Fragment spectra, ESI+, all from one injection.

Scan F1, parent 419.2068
- Strong (>30%): 117.0550 [C5H9O3+]	209.1175 [C12H17O3+]	135.0809 [C9H11O+]
- Medium (5-30%): 173.0963 [C12H13O+]	210.1209	143.0705	136.0842	118.0584
- Weak (<5%): 191.1069 [C12H15O2+]	57.0346 [C3H5O+]	251.1278	101.0603	185.0813	171.0653	107.0496	153.0525	115.0759	73.0658	100.1130	161.0960	129.0551	187.0607
Annotation: C23H31O7+; most likely C23H30O7 as [M+H]+. No structure assigned. Class: Benzene and substituted derivatives. Confidence 0.98. Eluted at 7.7 min.
Ranked candidates for C23H30O7 [M+H]+: CC(=O)OCC(O)COc1ccc(C(C)(C)c2ccc(OCC(O)CO)cc2)cc1 (in silico) (0.14); CC(=O)OC(CO)COc1ccc(C(C)(C)c2ccc(OCC(O)CO)cc2)cc1 (in silico) (0.05); not listed (0.81)

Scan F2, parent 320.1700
- Strong (>30%): 143.0706	171.0654 [C8H11O4+ (C6H15NO3 lost)]
- Medium (5-30%): 129.0551 [C6H9O3+ (C8H17NO4 lost)]	115.0758 [C6H11O2+]	87.0813 [C5H11O+]	73.0658 [C4H9O+]	111.0446 [C6H7O2+]	144.0739	175.0967 [C8H15O4+ (C6H11NO3 lost)]	101.0605 [C5H9O2+]
- Weak (<5%): 172.0684	257.1019	145.0860	87.0449
Annotation: C14H26NO7+; most likely C14H22O7 as [M+NH4]+. No structure assigned. Confidence 0.96. Eluted at 7.3 min.

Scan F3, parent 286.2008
- Strong (>30%): 233.1536 [C15H21O2+ (2 H2O + NH3 lost)]	193.1227 [C12H17O2+ (C3H11NO2 lost)]	115.0758 [C6H11O2+ (C9H17NO2 lost)]	143.0706	173.1327 [C13H17+ (C2H11NO4 lost)]	133.1017 [C10H13+ (C5H15NO4 lost)]	73.0658 [C4H9O+]	101.0604 [C5H9O2+ (C10H19NO2 lost)]	175.1120 [C12H15O+ (C3H13NO3 lost)]	99.0448 [C5H7O2+ (C10H21NO2 lost)]	215.1433 [C15H19O+ (H9NO3 lost)]
- Medium (5-30%): 119.0860 [C9H11+ (C6H17NO4 lost)]	173.0815 [C8H13O4+ (C7H15N lost)]	109.0654 [C7H9O+ (C8H19NO3 lost)]	197.1332 [C15H17+ (H11NO4 lost)]	234.1573	179.0706	71.0503 [C4H7O+]	171.1168 [C13H15+ (C2H13NO4 lost)]	109.0288 [C6H5O2+ (C9H23NO2 lost)]	187.0604	127.0758 [C7H11O2+ (C8H17NO2 lost)]	69.0710 [C5H9+]	95.0864 [C7H11+ (C8H17NO4 lost)]	97.1020 [C7H13+ (C8H15NO4 lost)]	191.1433 [C13H19O+ (C2H9NO3 lost)]	163.1118	199.0732	145.0496 [C6H9O4+ (C9H19N lost)]	152.0347	194.1260	187.1486 [C14H19+ (CH9NO4 lost)]	81.0707 [C6H9+]	115.0394 [C5H7O3+ (C10H21NO lost)]	147.1172 [C11H15+ (C4H13NO4 lost)]	105.0703 [C8H9+ (C7H19NO4 lost)]
Annotation: C15H28NO4+; most likely C15H24O4 as [M+NH4]+. No structure assigned. Confidence 0.99. Eluted at 7.3 min.

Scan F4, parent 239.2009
- Strong (>30%): 135.1172 [C10H15+ (C5H12O2 lost)]	203.1798 [C15H23+ (2 H2O lost)]	123.1173 [C9H15+ (C6H12O2 lost)]
- Medium (5-30%): 95.0863 [C7H11+ (C8H16O2 lost)]	133.1016	161.1325 [C12H17+ (C3H10O2 lost)]	119.0859 [C9H11+ (C6H16O2 lost)]	129.0914 [C7H13O2+ (C8H14 lost)]	109.1017 [C8H13+ (C7H14O2 lost)]	121.1016 [C9H13+ (C6H14O2 lost)]	221.1899 [C15H25O+ (H2O lost)]	107.0861 [C8H11+ (C7H16O2 lost)]	69.0708 [C5H9+ (C10H18O2 lost)]	81.0707 [C6H9+ (C9H18O2 lost)]	99.0811 [C6H11O+ (C9H16O lost)]	147.1169	149.1327 [C11H17+ (C4H10O2 lost)]	136.1207	125.0965 [C8H13O+ (C7H14O lost)]	83.0863 [C6H11+ (C9H16O2 lost)]	204.1827	174.9914	71.0501 [C4H7O+ (C11H20O lost)]	111.0810 [C7H11O+ (C8H16O lost)]	163.1481 [C12H19+ (C3H8O2 lost)]	193.0027	105.0704 [C8H9+ (C7H18O2 lost)]	89.0604	93.0707 [C7H9+ (C8H18O2 lost)]	143.1069 [C8H15O2+ (C7H12 lost)]	115.0757 [C6H11O2+ (C9H16 lost)]	57.0710 [C4H9+ (C11H18O2 lost)]	73.0658 [C4H9O+ (C11H18O lost)]	127.1123 [C8H15O+ (C7H12O lost)]	85.0657 [C5H9O+ (C10H18O lost)]	71.0865 [C5H11+ (C10H16O2 lost)]
Annotation: C15H27O2+; most likely C15H26O2 as [M+H]+. No structure assigned. Confidence 0.74. Eluted at 6.9 min.
Ranked candidates for C15H26O2 [M+H]+: Bisabolol oxide A, CC1=CCC(C2(C)CCC(O)C(C)(C)O2)CC1 (0.22); Bisabolol oxide B, CC1=CCC(C2(C)CCC(C(C)(C)O)O2)CC1 (0.07); Armillariol A, CC1=CCC(C(C)=CCC(O)C(C)(C)O)CC1 (0.05); not listed (0.66)

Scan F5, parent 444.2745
- Strong (>30%): 209.1328 [C16H17+]	333.2217 [C24H29O+ (C2H9NO4 lost)]	143.0706
- Medium (5-30%): 351.2318 [C24H31O2+ (C2H7NO3 lost)]	76.0402 [C2H6NO2+]	426.2635	210.1362	227.1431 [C16H19O+]	101.0604 [C5H9O2+]	151.0392 [C8H7O3+]	115.0757 [C6H11O2+]	105.0705 [C8H9+]	73.0658 [C4H9O+]	334.2253	315.2112 [C24H27+ (C2H11NO5 lost)]	158.0813 [C7H12NO3+]	173.0964 [C12H13O+]	408.2533 [C26H34NO3+ (2 H2O lost)]	123.0446 [C7H7O2+]	197.1327 [C15H17+]	107.0498 [C7H7O+]	293.1905 [C21H25O+ (C5H13NO4 lost)]	199.1486 [C15H19+]	352.2344	155.0856 [C12H11+]	121.0652 [C8H9O+]	215.1430 [C15H19O+]	427.2664	275.1795	241.1593 [C17H21O+]	355.2628	147.0803 [C10H11O+]	100.1130 [C6H14N+]
- Weak (<5%): 69.0712	85.0656 [C5H9O+]	119.0860 [C9H11+]
Annotation: Best ion formula, uncertain: C26H38NO5+. Class: Steroids and steroid derivatives. Confidence 0.77. Eluted at 7.5 min.

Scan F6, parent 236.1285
- Strong (>30%): 105.0706 [C8H9+ (C5H9NO3 lost)]
- Medium (5-30%): 120.0812 [C8H10N+ (C5H8O3 lost)]	193.1227 [C12H17O2+ (HNCO lost)]	121.0288 [C7H5O2+ (C6H13NO lost)]	91.0551 [C7H7+ (C6H11NO3 lost)]	162.0914 [C10H12NO+ (C3H6O2 lost)]	106.0738	217.1225	69.0709 [C5H9+ (C8H9NO3 lost)]	191.1187	86.0608 [C4H8NO+ (C9H10O2 lost)]
- Weak (<5%): 114.0554 [C5H8NO2+ (C8H10O lost)]	173.1326	194.1185	115.0757	107.0497	158.1091	189.1276	73.0658	121.0845	109.0289
Annotation: C13H18NO3+; most likely C13H17NO3 as [M+H]+. No structure assigned. Confidence 0.95. Eluted at 6.9 min.

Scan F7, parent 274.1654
- Strong (>30%): 148.0607 [C5H10NO4+ (piece *NC(CCC(=O)O)C(=O)O)]	130.0504 [C5H8NO3+ (C8H16O2 lost)]
- Medium (5-30%): 102.0557 [C4H8NO2+ (C9H16O3 lost)]	84.0452 [C4H6NO+ (C9H18O4 lost)]	127.1123 [C8H15O+ (piece *C(=O)CCCCCCC)]	57.0710 [C4H9+ (piece *CCCC)]	272.1758	143.0706	73.0658	149.0645
- Weak (<5%): 85.0292	101.0605	131.0539	115.0759	113.0602	109.1017 [C8H13+ (C5H11NO5 lost)]	129.0550	67.0552 [C5H7+]
Annotation: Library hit: Glu-C8:0; C13H23NO5; [M+H]+; CCCCCCCC(=O)NC(CCC(=O)O)C(=O)O. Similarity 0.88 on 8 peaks. Eluted at 6.6 min.

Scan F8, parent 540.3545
- Strong (>30%): 468.3108	337.2527	486.3213 [C29H44NO5+ (3 H2O lost)]	132.0660 [C5H10NO3+]	319.2424	469.3142	487.3248
- Medium (5-30%): 338.2560	150.0762 [C5H12NO4+]	209.1329 [C16H17+]	232.1177	227.1432 [C16H19O+]	213.1641 [C16H21+]	320.2456	394.2741	504.3321 [C29H46NO6+ (2 H2O lost)]	227.1785	114.0554	199.1485 [C15H19+]	366.2793	470.3169
- Weak (<5%): 295.2422 [C22H31+]	295.2054 [C21H27O+]	293.2265 [C22H29+]	255.1737	339.2586	211.1490 [C16H19+]	143.0704	225.1637 [C17H21+]	186.0762	488.3268	223.1484 [C17H19+]	229.1589 [C16H21O+]	241.1947	107.0862 [C8H11+]	133.0694
Annotation: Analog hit: Glu-CA | CC(CCC(=O)NC(CCC(=O)O)C(=O)O)C1CCC2C3C(O)CC4CC(O)CCC4(C)C3CC(O)C12C | [M+H]+ | delta +2.0157 | +H2. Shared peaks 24, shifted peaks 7. Formula C29H49NO8, [M+H]+. The formula is firmer than the structure. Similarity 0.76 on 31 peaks. Eluted at 6.7 min.

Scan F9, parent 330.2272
- Strong (>30%): 90.0558 [C3H8NO2+]	294.2067 [C17H28NO3+ (2 H2O lost)]	127.1123 [C8H15O+]	265.0342
- Medium (5-30%): 143.0706	97.0656 [C6H9O+]	252.1958 [C15H26NO2+ (C2H6O3 lost)]	177.1640 [C13H21+ (C4H11NO5 lost)]	101.0604 [C5H9O2+]	113.0965 [C7H13O+]	57.0710 [C4H9+]	168.1020 [C9H14NO2+ (C8H18O3 lost)]	95.0862 [C7H11+]	73.0658 [C4H9O+]	223.1692 [C14H23O2+ (C3H9NO3 lost)]	186.1126 [C9H16NO3+ (C8H16O2 lost)]	312.2172 [C17H30NO4+ (H2O lost)]	105.0706 [C8H9+]	121.1016 [C9H13+]	295.2100	115.0759 [C6H11O2+]	195.1747 [C13H23O+ (C4H9NO4 lost)]	109.1017 [C8H13+]	205.1592 [C14H21O+ (C3H11NO4 lost)]	159.0654 [C7H11O4+ (C10H21NO lost)]	97.1020 [C7H13+]	85.1020 [C6H13+]	117.0551 [C5H9O3+]	81.0707 [C6H9+]	72.0454 [C3H6NO+]	135.1172 [C10H15+ (C7H17NO5 lost)]	69.0710 [C5H9+]	107.0863 [C8H11+]	298.1309	120.0812 [C8H10N+]	83.0864 [C6H11+]
Annotation: C17H32NO5+; most likely C17H31NO5 as [M+H]+. No structure assigned. Confidence 0.98. Eluted at 7.4 min.

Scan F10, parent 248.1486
- Strong (>30%): 143.0706	231.1227 [C11H19O5+ (NH3 lost)]	97.1020 [C7H13+ (C4H9NO5 lost)]	143.1070 [C8H15O2+ (C3H7NO3 lost)]	125.0965 [C8H13O+ (C3H9NO4 lost)]	146.0272
- Medium (5-30%): 180.1023 [C10H14NO2+ (CH8O3 lost)]	86.0972	105.0341 [C7H5O+ (C4H17NO4 lost)]	69.0709 [C5H9+ (C6H13NO5 lost)]	115.0758 [C6H11O2+ (C5H11NO3 lost)]	73.0658 [C4H9O+ (C7H13NO4 lost)]	120.0812	55.0554 [C4H7+ (C7H15NO5 lost)]	105.0706 [C8H9+ (C3H13NO5 lost)]	217.0498	134.0969	167.1068 [C10H15O2+ (CH7NO3 lost)]	129.0551 [C6H9O3+ (C5H13NO2 lost)]	101.0241 [C4H5O3+ (C7H17NO2 lost)]	232.1261	185.1178 [C10H17O3+ (CH5NO2 lost)]	213.1122 [C11H17O4+ (H2O + NH3 lost)]	83.0864 [C6H11+ (C5H11NO5 lost)]	132.1024	91.0551 [C7H7+ (C4H15NO5 lost)]	144.0743	71.0502 [C4H7O+ (C7H15NO4 lost)]	81.0708 [C6H9+ (C5H13NO5 lost)]	166.0866 [C9H12NO2+ (C2H10O3 lost)]	144.1104	113.0603 [C6H9O2+ (C5H13NO3 lost)]	192.0329	107.0860 [C8H11+ (C3H11NO5 lost)]	101.0604 [C5H9O2+ (C6H13NO3 lost)]	103.0397 [C4H7O3+ (C7H15NO2 lost)]
Annotation: Best ion formula, uncertain: C11H22NO5+. Confidence 0.77. Eluted at 7.3 min.

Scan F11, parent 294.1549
- Strong (>30%): 143.0707	136.0762	178.0865 [C10H12NO2+ (C2H12O5 lost)]	73.0658 [C4H9O+]	135.1025 [C6H15O3+ (C6H9NO4 lost)]	171.1018 [C9H15O3+ (C3H9NO4 lost)]	105.0705 [C8H9+ (C4H15NO7 lost)]
- Medium (5-30%): 101.0604 [C5H9O2+ (C7H15NO5 lost)]	95.0863 [C7H11+ (C5H13NO7 lost)]	115.0758 [C6H11O2+ (C6H13NO5 lost)]	149.1328 [C11H17+ (CH7NO7 lost)]	109.1018 [C8H13+ (C4H11NO7 lost)]	121.1017 [C9H13+ (C3H11NO7 lost)]	107.0862 [C8H11+ (C4H13NO7 lost)]	123.1174 [C9H15+ (C3H9NO7 lost)]	135.1179 [C10H15+ (C2H9NO7 lost)]	185.0969	69.0709 [C5H9+]	205.1953	83.0864 [C6H11+]	71.0866 [C5H11+]	144.0738	97.1021 [C7H13+ (C5H11NO7 lost)]	179.0903	117.0551 [C5H9O3+ (C7H15NO4 lost)]	89.0606 [C4H9O2+]	71.0503 [C4H7O+]	272.1167	120.0813	290.1282	90.0558	185.1181 [C10H17O3+ (C2H7NO4 lost)]	99.0448 [C5H7O2+ (C7H17NO5 lost)]	137.0796	182.0816 [C9H12NO3+ (C3H12O4 lost)]	121.0653 [C8H9O+ (C4H15NO6 lost)]
Annotation: Composition C12H24NO7+; not identified further. Confidence 0.96. Eluted at 7.7 min.

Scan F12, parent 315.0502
- Strong (>30%): 297.0396 [C16H9O6+ (H2O lost)]
- Medium (5-30%): 273.0394 [C14H9O6+ (C2H2O lost)]	298.0429	315.0501 [C16H11O7+ (precursor)]
- Weak (<5%): 274.0428	299.0453	101.0604	143.0706
Annotation: Formula C16H10O7 ([M+H]+), rings plus double bonds: 12. No structure assigned. Eluted at 7.7 min.

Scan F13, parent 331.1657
- Strong (>30%): 138.0917 [C8H12NO+ (C10H11NO3 lost)]	186.0916 [C12H12NO+ (C6H11NO3 lost)]	72.0818 [C4H10N+]	140.1072 [C8H14NO+ (C10H9NO3 lost)]
- Medium (5-30%): 120.0812 [C8H10N+]	232.0968 [C13H14NO3+ (C5H9NO lost)]	143.0705	101.0604 [C5H9O2+]	166.0863 [C9H12NO2+ (C9H11NO2 lost)]	187.0948	115.0756 [C6H11O2+]	73.0658 [C4H9O+]	331.1644 [C18H23N2O4+ (precursor)]	84.0816 [C5H10N+]	139.0953	181.0861 [C10H13O3+ (C8H10N2O lost)]	138.0556 [C7H8NO2+ (C11H15NO2 lost)]	105.0704 [C8H9+]	287.1864	111.0444 [C6H7O2+]	86.0973 [C5H12N+]	187.0757 [C12H11O2+ (C6H12N2O2 lost)]	153.0549 [C8H9O3+ (C10H14N2O lost)]	145.0498 [C6H9O4+ (C12H14N2 lost)]	83.0500 [C5H7O+]	113.0602 [C6H9O2+]	156.1018 [C8H14NO2+ (C10H9NO2 lost)]	69.0709 [C5H9+]	127.0395 [C6H7O3+]	129.0551 [C6H9O3+]	202.0865 [C12H12NO2+ (C6H11NO2 lost)]
- Weak (<5%): 97.1019 [C7H13+]	117.0553 [C5H9O3+]	233.0998	57.0710 [C4H9+]	99.0446 [C5H7O2+]
Annotation: Composition C18H23N2O4+; not identified further. Class: Carboxylic acids and derivatives. Confidence 1.00. Eluted at 6.9 min.

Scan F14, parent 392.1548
- Strong (>30%): 143.0706	149.0235 [C8H5O3+]
- Medium (5-30%): 115.0758 [C6H11O2+]	171.0653 [C8H11O4+]	159.0653 [C7H11O4+]	129.0551 [C6H9O3+]	101.0604 [C5H9O2+]	73.0658 [C4H9O+]	111.0446 [C6H7O2+]	71.0865 [C5H11+]	150.0268	187.0604 [C8H11O5+]	117.0551 [C5H9O3+]	167.0340 [C8H7O4+]
- Weak (<5%): 57.0710 [C4H9+]	145.0497 [C6H9O4+]	215.0915 [C10H15O5+ (C6H11NO5 lost)]	197.0812	144.0739	99.0447	155.0700	271.1177	217.1071
Annotation: C16H26NO10+ fits the precursor and fragments; [M+NH4]+ of C16H22O10. Structure not assigned. Eluted at 7.4 min.

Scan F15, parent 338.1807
- Strong (>30%): 143.0706
- Medium (5-30%): 115.0758 [C6H11O2+]	194.1181 [C11H16NO2+ (C3H12O6 lost)]	121.0652 [C8H9O+]	73.0658 [C4H9O+]	125.0602 [C7H9O2+]	144.0740	101.0604 [C5H9O2+]	209.1324	227.1416
- Weak (<5%): 86.0973 [C5H12N+]	319.2423	105.0705	181.1338	81.0707	215.0916	70.0662	116.0790	69.0709	293.1868
Annotation: Composition C14H28NO8+; not identified further. Another ion of the same compound would help confirm this. Confidence 0.91. Eluted at 7.4 min.

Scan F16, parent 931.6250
- Strong (>30%): 412.2846 [C26H38NO3+]	337.2527 [C24H33O+]
- Medium (5-30%): 413.2877	430.2950 [C26H40NO4+]	319.2424 [C24H31+]	338.2563	227.1430 [C16H19O+]	431.2996
- Weak (<5%): 76.0403 [C2H6NO2+]	158.0812 [C7H12NO3+]	209.1332 [C16H17+]	320.2452	213.1638	414.2914	227.1779
Annotation: Composition C52H87N2O12+; not identified further. Class: Steroids and steroid derivatives. Confidence 1.00. Eluted at 7.4 min.
Ranked candidates for C26H43NO6 [2M+H]+: glycocholic acid, CC(CCC(=O)NCC(=O)O)C1CCC2C3C(O)CC4CC(O)CCC4(C)C3CC(O)C12C (0.30); not listed (0.70)

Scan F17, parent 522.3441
- Strong (>30%): 337.2527	468.3111 [C29H42NO4+ (3 H2O lost)]	132.0660 [C5H10NO3+]	486.3214 [C29H44NO5+ (2 H2O lost)]	319.2423	469.3144
- Medium (5-30%): 338.2560	253.0685	504.3326	227.1431 [C16H19O+]	209.1336 [C16H17+]	487.3250	143.0706	213.1642 [C16H21+]	150.0763	320.2460	522.3431 [C29H48NO7+ (precursor)]	183.0633	101.0606	394.2750	214.1077 [C10H16NO4+]	232.1185	199.1484 [C15H19+]	505.3352	227.1790	361.0890	135.0809 [C9H11O+]	115.0758	186.0769	295.2423 [C22H31+]	211.1484 [C16H19+]	225.1637 [C17H21+]	366.2794	209.1140	293.2256	241.1949 [C18H25+]
Annotation: Level 3: related to the [M+H]+ ion of Pro-CA, CC(CCC(=O)N1CCCC1C(=O)O)C1CCC2C3C(O)CC4CC(O)CCC4(C)C3CC(O)C12C, with +O (+15.9949 Da). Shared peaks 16, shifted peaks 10. Formula C29H47NO7, [M+H]+. The formula is firmer than the structure. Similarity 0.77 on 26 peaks. Eluted at 6.7 min.

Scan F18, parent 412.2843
- Strong (>30%): 337.2529 [C24H33O+ (C2H5NO2 lost)]	412.2851 [C26H38NO3+ (precursor)]	319.2424 [C24H31+ (C2H7NO3 lost)]	76.0403 [C2H6NO2+]	158.0814 [C7H12NO3+]	209.1325 [C16H17+]	227.1431 [C16H19O+ (C10H19NO2 lost)]
- Medium (5-30%): 338.2561	213.1639 [C16H21+ (C10H17NO3 lost)]	199.1490 [C15H19+]	320.2453	227.1782	225.1641 [C17H21+ (C9H17NO3 lost)]	211.1490 [C16H19+]	107.0859 [C8H11+]	159.1166 [C12H15+]	185.1330 [C14H17+]	143.0706	241.1948	295.2415	133.1017 [C10H13+]	147.1174 [C11H15+]	85.0656 [C5H9O+]	210.1360	201.1644 [C15H21+]	293.2262 [C22H29+ (C4H9NO3 lost)]	145.1014 [C11H13+]	241.1582	228.1469
- Weak (<5%): 119.0860 [C9H11+]	223.1484 [C17H19+ (C9H19NO3 lost)]	161.1322 [C12H17+]	243.1748 [C17H23O+ (C9H15NO2 lost)]	309.2591 [C23H33+ (C3H5NO3 lost)]	105.0702 [C8H9+]	107.0496 [C7H7O+]
Annotation: Composition C26H38NO3+; not identified further. Class: Steroids and steroid derivatives. Possibly formed in the source. Confidence 0.99. Eluted at 7.4 min.

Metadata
Organism or sample type: Fusarium fujikuroi
Instrument: Q Exactive
Material: culture extract
Treatment: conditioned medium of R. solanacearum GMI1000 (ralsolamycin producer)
Medium: high-nitrogen ICI medium (60 mM NH4NO3)
Project: Fusarium
